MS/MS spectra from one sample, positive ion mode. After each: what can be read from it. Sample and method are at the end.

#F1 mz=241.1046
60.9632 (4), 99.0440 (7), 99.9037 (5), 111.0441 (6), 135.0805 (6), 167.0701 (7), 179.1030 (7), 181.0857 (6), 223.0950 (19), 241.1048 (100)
Ion C10H18NaO5+, likely [M+Na]+ of C10H18O5; structure open. (p = 0.98). Observed at 1.2 min.
Annotated peaks: 241.1048 = precursor; 223.0950 = C10H16NaO4+; 181.0857 = C10H13O3+; 167.0701 = C9H11O3+; 135.0805 = C9H11O+; 111.0441 = C6H7O2+; 99.0440 = C5H7O2+
Chance of each structure for C10H18O5 [M+Na]+: 34% Hydroxysebacic acid, O=C(O)CCCCCCC(O)CC(=O)O; 66% something else

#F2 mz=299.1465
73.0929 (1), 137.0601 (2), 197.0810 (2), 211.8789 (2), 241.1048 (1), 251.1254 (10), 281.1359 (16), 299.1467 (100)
Ion C13H24NaO6+, likely [M+Na]+ of C13H24O6; structure open. (p = 0.93). Observed at 1.6 min.
Annotated peaks: 299.1467 = precursor; 281.1359 = C13H22NaO5+; 251.1254 = C12H20NaO4+; 241.1048 = C10H18NaO5+; 197.0810 = C10H13O4+; 137.0601 = C8H9O2+

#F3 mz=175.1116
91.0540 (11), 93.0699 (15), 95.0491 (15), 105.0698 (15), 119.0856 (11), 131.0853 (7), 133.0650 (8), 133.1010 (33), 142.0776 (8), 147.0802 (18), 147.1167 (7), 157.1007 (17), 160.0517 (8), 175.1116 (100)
Composition C12H15O+; not identified further. (p = 1.00). Observed at 2.0 min.
Annotated peaks: 175.1116 = precursor; 157.1007 = C12H13+; 147.1167 = C11H15+; 147.0802 = C10H11O+; 142.0776 = C11H10+•; 133.1010 = C10H13+; 133.0650 = C9H9O+; 131.0853 = C10H11+; 119.0856 = C9H11+; 105.0698 = C8H9+; 95.0491 = C6H7O+; 93.0699 = C7H9+; 91.0540 = C7H7+

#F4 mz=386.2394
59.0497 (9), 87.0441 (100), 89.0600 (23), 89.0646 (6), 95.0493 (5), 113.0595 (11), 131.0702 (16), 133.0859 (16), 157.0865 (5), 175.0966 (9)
Ion C16H36NO9+, likely [M+NH4]+ of C16H32O9; structure open. (p = 0.95). Observed at 2.2 min.
Annotated peaks: 175.0966 = C8H15O4+; 157.0865 = C8H13O3+; 133.0859 = C6H13O3+; 131.0702 = C6H11O3+; 113.0595 = C6H9O2+; 95.0493 = C6H7O+; 89.0600 = C4H9O2+; 87.0441 = C4H7O2+; 59.0497 = C3H7O+
Chance of each structure for C16H32O9 [M+NH4]+: 7% CC(=O)OCCOCCOCCOCCOCCOCCOCCO (in silico); 3% COC(=O)CCOCCOCCOCCOCCOCCOCCO; 90% something else

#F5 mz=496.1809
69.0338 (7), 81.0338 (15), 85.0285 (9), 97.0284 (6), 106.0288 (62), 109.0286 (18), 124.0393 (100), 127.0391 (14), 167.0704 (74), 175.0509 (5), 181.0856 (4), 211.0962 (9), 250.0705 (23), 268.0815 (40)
Composition C23H30NO11+; not identified further. (p = 0.99). Observed at 2.2 min.
Annotated peaks: 268.0815 = C12H14NO6+; 250.0705 = C12H12NO5+; 211.0962 = C11H15O4+; 181.0856 = C10H13O3+; 167.0704 = C9H11O3+; 127.0391 = C6H7O3+; 124.0393 = C6H6NO2+; 109.0286 = C6H5O2+; 106.0288 = C6H4NO+; 97.0284 = C5H5O2+; 85.0285 = C4H5O2+; 81.0338 = C5H5O+; 69.0338 = C4H5O+

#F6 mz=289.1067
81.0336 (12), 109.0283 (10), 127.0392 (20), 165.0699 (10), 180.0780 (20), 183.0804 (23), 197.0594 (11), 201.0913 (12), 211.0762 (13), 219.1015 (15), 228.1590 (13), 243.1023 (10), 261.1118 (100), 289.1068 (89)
Best ion formula, uncertain: C16H17O5+. (p = 0.63). Observed at 2.3 min.
Annotated peaks: 289.1068 = precursor; 261.1118 = C15H17O4+; 243.1023 = C15H15O3+; 219.1015 = C13H15O3+; 211.0762 = C14H11O2+; 201.0913 = C13H13O2+; 197.0594 = C13H9O2+; 183.0804 = C13H11O+; 180.0780 = C10H12O3+•; 165.0699 = C13H9+; 127.0392 = C6H7O3+; 109.0283 = C6H5O2+; 81.0336 = C5H5O+

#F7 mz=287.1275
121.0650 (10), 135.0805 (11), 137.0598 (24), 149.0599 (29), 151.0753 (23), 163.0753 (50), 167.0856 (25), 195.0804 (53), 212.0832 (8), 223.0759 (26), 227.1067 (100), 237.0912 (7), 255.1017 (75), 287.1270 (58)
Composition C17H19O4+; not identified further. (p = 1.00). Observed at 2.6 min.
Annotated peaks: 287.1270 = precursor; 255.1017 = C16H15O3+; 237.0912 = C16H13O2+; 227.1067 = C15H15O2+; 223.0759 = C15H11O2+; 195.0804 = C14H11O+; 167.0856 = C13H11+; 163.0753 = C10H11O2+; 151.0753 = C9H11O2+; 149.0599 = C9H9O2+; 137.0598 = C8H9O2+; 135.0805 = C9H11O+; 121.0650 = C8H9O+

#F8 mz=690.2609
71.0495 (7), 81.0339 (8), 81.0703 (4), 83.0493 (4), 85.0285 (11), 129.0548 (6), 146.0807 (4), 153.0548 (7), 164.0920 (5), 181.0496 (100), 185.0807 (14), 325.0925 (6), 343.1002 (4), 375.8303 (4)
Ion C30H44NO17+, likely [M+NH4]+ of C30H40O17; structure open. (p = 0.97). Observed at 2.9 min.
Annotated peaks: 325.0925 = C15H17O8+; 185.0807 = C9H13O4+; 181.0496 = C9H9O4+; 164.0920 = C6H14NO4+; 153.0548 = C8H9O3+; 129.0548 = C6H9O3+; 85.0285 = C4H5O2+; 81.0339 = C5H5O+; 71.0495 = C4H7O+
Chance of each structure for C30H40O17 [M+NH4]+: 7% COc1cc(OC)c(OC2OC(COC(=O)c3cc(OC)c(OC4OC(C)C(O)C(O)C4O)c(OC)c3)C(O)C(O)C2O)c(OC)c1 (in silico); 6% COc1cc(OC2OC(COC(=O)c3cc(OC)c(OC4OC(C)C(O)C(O)C4O)c(OC)c3)C(O)C(O)C2O)cc(OC)c1OC (in silico); 87% something else

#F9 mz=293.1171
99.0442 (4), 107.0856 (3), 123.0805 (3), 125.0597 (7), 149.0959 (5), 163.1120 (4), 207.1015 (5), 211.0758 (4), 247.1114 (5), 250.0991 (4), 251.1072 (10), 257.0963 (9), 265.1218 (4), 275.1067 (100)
Composition C19H17O3+; not identified further. (p = 1.00). Observed at 3.0 min.
Annotated peaks: 275.1067 = C19H15O2+; 257.0963 = C19H13O+; 251.1072 = C17H15O2+; 247.1114 = C18H15O+; 211.0758 = C14H11O2+; 125.0597 = C7H9O2+

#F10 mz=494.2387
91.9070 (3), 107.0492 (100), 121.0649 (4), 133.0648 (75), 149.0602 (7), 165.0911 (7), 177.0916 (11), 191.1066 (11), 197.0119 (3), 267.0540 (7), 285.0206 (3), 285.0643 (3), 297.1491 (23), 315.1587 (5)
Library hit: 1,7-bis(4-hydroxyphenyl)-5-[(2R,3R,4S,5S,6R)-3,4,5-trihydroxy-6-(hydroxymethyl)oxan-2-yl]oxyheptan-3-one; C25H32O9; [M+NH4]+; O=C(CCc1ccc(O)cc1)CC(CCc1ccc(O)cc1)OC1OC(CO)C(O)C(O)C1O. Stereochemistry is not determined. Observed at 3.0 min.
Annotated peaks: 315.1587 = C19H23O4+; 297.1491 = C19H21O3+; 191.1066 = C12H15O2+; 177.0916 = C11H13O2+; 165.0911 = C10H13O2+; 149.0602 = C9H9O2+; 133.0648 = C9H9O+; 121.0649 = C8H9O+; 107.0492 = C7H7O+

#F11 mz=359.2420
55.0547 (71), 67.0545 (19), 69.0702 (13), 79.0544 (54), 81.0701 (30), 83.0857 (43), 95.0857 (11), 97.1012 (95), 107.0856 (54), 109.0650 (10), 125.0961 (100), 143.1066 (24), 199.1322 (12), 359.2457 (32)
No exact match. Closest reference: Dibutyl nonanedioate, CCCCOC(=O)CCCCCCCC(=O)OCCCC ([M+H]+ 301.2373), shifted by +58.0055 (+C2H2O2). Formula C19H34O6, [M+H]+. The scaffold is a hypothesis. Observed at 3.7 min.
Annotated peaks: 359.2457 = precursor; 143.1066 = C8H15O2+; 125.0961 = C8H13O+; 107.0856 = C8H11+; 97.1012 = C7H13+; 83.0857 = C6H11+; 81.0701 = C6H9+; 79.0544 = C6H7+; 69.0702 = C5H9+; 67.0545 = C5H7+; 55.0547 = C4H7+

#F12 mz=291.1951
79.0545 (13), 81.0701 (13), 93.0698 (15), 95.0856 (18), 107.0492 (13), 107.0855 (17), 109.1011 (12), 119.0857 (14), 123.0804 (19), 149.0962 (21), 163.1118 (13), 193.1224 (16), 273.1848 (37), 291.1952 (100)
Level 3: related to FA 18:4;O, with -H2 (-2.0157 Da). Formula C18H26O3, [M+H]+. Treat the relationship as a lead only. Observed at 4.0 min.
Annotated peaks: 291.1952 = precursor; 273.1848 = C18H25O2+; 163.1118 = C11H15O+; 149.0962 = C10H13O+; 123.0804 = C8H11O+; 119.0857 = C9H11+; 109.1011 = C8H13+; 107.0855 = C8H11+; 107.0492 = C7H7O+; 95.0856 = C7H11+; 93.0698 = C7H9+; 81.0701 = C6H9+; 79.0545 = C6H7+

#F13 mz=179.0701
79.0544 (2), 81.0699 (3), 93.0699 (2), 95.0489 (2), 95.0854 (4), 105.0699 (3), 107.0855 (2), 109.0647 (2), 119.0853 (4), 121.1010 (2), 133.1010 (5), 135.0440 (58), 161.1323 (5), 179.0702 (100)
Composition C10H11O3+; not identified further. (p = 0.99). Observed at 4.1 min.
Annotated peaks: 179.0702 = precursor; 135.0440 = C8H7O2+; 105.0699 = C8H9+; 95.0854 = C7H11+; 81.0699 = C6H9+; 79.0544 = C6H7+

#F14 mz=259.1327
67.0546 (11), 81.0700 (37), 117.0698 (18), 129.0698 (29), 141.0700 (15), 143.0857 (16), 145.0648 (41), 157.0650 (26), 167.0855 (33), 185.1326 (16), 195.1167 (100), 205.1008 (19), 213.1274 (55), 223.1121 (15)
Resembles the [M+H-H2O]+ spectrum of 4-hydroxy-6-(hydroxymethyl)-10-methyl-3-methylidene-3a,4,5,8,9,11a-hexahydrocyclodeca[b]furan-2-one (C=C1C(=O)OC2C=C(C)CCC=C(CO)CC(O)C12, m/z 247.1329); the precursor differs by +C. Ion formula C16H19O3+. The formula is firmer than the structure. Observed at 4.2 min.
Annotated peaks: 223.1121 = C16H15O+; 213.1274 = C15H17O+; 205.1008 = C16H13+; 195.1167 = C15H15+; 185.1326 = C14H17+; 167.0855 = C13H11+; 143.0857 = C11H11+; 141.0700 = C11H9+; 129.0698 = C10H9+; 117.0698 = C9H9+; 81.0700 = C6H9+

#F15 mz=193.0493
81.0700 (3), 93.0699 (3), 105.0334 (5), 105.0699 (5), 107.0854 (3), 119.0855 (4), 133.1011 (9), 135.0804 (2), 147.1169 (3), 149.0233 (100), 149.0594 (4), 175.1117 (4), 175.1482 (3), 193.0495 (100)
Composition C10H9O4+; not identified further. (p = 0.98). Observed at 4.2 min.
Annotated peaks: 193.0495 = precursor; 149.0594 = C9H9O2+; 149.0233 = C8H5O3+; 105.0699 = C8H9+; 105.0334 = C7H5O+
Chance of each structure: 14% 4-[(2-hydroxyethoxy)carbonyl]benzoic acid, O=C(O)c1ccc(C(=O)OCCO)cc1 as [M+H-H2O]+; 7% 3,6-dioxabicyclo[6.2.2]dodeca-1(10),8,11-triene-2,7-dione, O=C1OCCOC(=O)c2ccc1cc2 as [M+H]+; 79% something else

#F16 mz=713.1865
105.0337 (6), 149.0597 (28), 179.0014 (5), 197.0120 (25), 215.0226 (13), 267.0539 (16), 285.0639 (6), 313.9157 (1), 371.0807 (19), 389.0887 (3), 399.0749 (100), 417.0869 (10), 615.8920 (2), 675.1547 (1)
No confident match or formula. Observed at 4.9 min.

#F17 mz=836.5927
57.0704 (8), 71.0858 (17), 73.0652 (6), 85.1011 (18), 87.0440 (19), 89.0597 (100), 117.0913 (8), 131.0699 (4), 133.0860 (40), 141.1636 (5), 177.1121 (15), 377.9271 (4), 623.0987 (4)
Ion C40H86NO16+, likely [M+NH4]+ of C40H82O16; structure open. (p = 0.92). Observed at 5.3 min.
Annotated peaks: 177.1121 = C8H17O4+; 141.1636 = C10H21+; 133.0860 = C6H13O3+; 117.0913 = C6H13O2+; 89.0597 = C4H9O2+; 87.0440 = C4H7O2+; 85.1011 = C6H13+; 73.0652 = C4H9O+; 71.0858 = C5H11+; 57.0704 = C4H9+
Chance of each structure for C40H82O16 [M+NH4]+: 48% CCCCCCCCCCOCCOCCOCCOCCOCCOCCOCCOCCOCCOCCOCCOCCOCCOCCOCCO; 52% something else

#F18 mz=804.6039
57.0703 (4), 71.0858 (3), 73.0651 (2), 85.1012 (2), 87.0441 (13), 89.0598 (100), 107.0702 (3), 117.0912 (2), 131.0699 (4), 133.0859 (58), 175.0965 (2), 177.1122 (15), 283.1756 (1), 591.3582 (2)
Ion C40H86NO14+, likely [M+NH4]+ of C40H82O14; structure open. Class: Organooxygen compounds. (p = 0.92). Observed at 6.2 min.
Annotated peaks: 177.1122 = C8H17O4+; 133.0859 = C6H13O3+; 131.0699 = C6H11O3+; 89.0598 = C4H9O2+; 87.0441 = C4H7O2+
Chance of each structure for C40H82O14 [M+NH4]+: 49% CCCCCCCCCCCCCCOCCOCCOCCOCCOCCOCCOCCOCCOCCOCCOCCOCCOCCO; 51% something else

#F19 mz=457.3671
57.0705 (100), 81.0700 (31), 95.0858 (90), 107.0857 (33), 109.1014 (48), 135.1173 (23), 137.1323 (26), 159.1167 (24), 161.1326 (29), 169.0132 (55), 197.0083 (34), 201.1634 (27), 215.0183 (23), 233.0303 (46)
Composition C30H49O3+; not identified further. (p = 1.00). Observed at 6.5 min.
Annotated peaks: 201.1634 = C15H21+; 161.1326 = C12H17+; 159.1167 = C12H15+; 137.1323 = C10H17+; 135.1173 = C10H15+; 109.1014 = C8H13+; 107.0857 = C8H11+; 95.0858 = C7H11+; 81.0700 = C6H9+; 57.0705 = C4H9+

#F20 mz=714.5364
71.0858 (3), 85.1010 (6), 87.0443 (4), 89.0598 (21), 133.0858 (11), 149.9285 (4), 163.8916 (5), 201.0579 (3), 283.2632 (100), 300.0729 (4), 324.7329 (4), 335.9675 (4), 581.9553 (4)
Ion C36H76NO12+, likely [M+NH4]+ of C36H72O12; structure open. (p = 0.96). Observed at 6.6 min.
Annotated peaks: 283.2632 = C18H35O2+; 133.0858 = C6H13O3+; 89.0598 = C4H9O2+; 87.0443 = C4H7O2+; 85.1010 = C6H13+
Chance of each structure for C36H72O12 [M+NH4]+: 51% CCCCCCCCCCCCCCCC(=O)OCCOCCOCCOCCOCCOCCOCCOCCOCCOCCO; 49% something else

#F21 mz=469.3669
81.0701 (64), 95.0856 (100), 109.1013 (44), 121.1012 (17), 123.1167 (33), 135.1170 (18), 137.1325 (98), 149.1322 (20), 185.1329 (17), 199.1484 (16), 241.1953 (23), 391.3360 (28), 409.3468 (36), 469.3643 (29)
Composition C31H49O3+; not identified further. (p = 1.00). Observed at 6.8 min.
Annotated peaks: 469.3643 = precursor; 409.3468 = C29H45O+; 391.3360 = C29H43+; 241.1953 = C18H25+; 199.1484 = C15H19+; 185.1329 = C14H17+; 149.1322 = C11H17+; 137.1325 = C10H17+; 135.1170 = C10H15+; 123.1167 = C9H15+; 121.1012 = C9H13+; 109.1013 = C8H13+; 95.0856 = C7H11+; 81.0701 = C6H9+

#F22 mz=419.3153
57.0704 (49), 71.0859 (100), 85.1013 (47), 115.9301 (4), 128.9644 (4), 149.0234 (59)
Formula C26H42O4 ([M+H]+), rings plus double bonds: 6. No structure assigned. Observed at 7.4 min.
Annotated peaks: 149.0234 = C8H5O3+; 85.1013 = C6H13+; 71.0859 = C5H11+; 57.0704 = C4H9+

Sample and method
Organism or sample type: Homo sapiens
Acquired on: Q Exactive
Preparation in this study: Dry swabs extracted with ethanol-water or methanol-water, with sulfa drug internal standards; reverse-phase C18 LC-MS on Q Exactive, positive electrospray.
This injection: extract: ethanol-water (1:1); treatment: bacteriophage therapy with antibiotics; material: nasal cavity swab; method: C18 reverse phase, positive ESI, Q Exactive; clinical group: Staphylococcus aureus device infection; time: day 16
Data set: Bacteriophage
Keywords: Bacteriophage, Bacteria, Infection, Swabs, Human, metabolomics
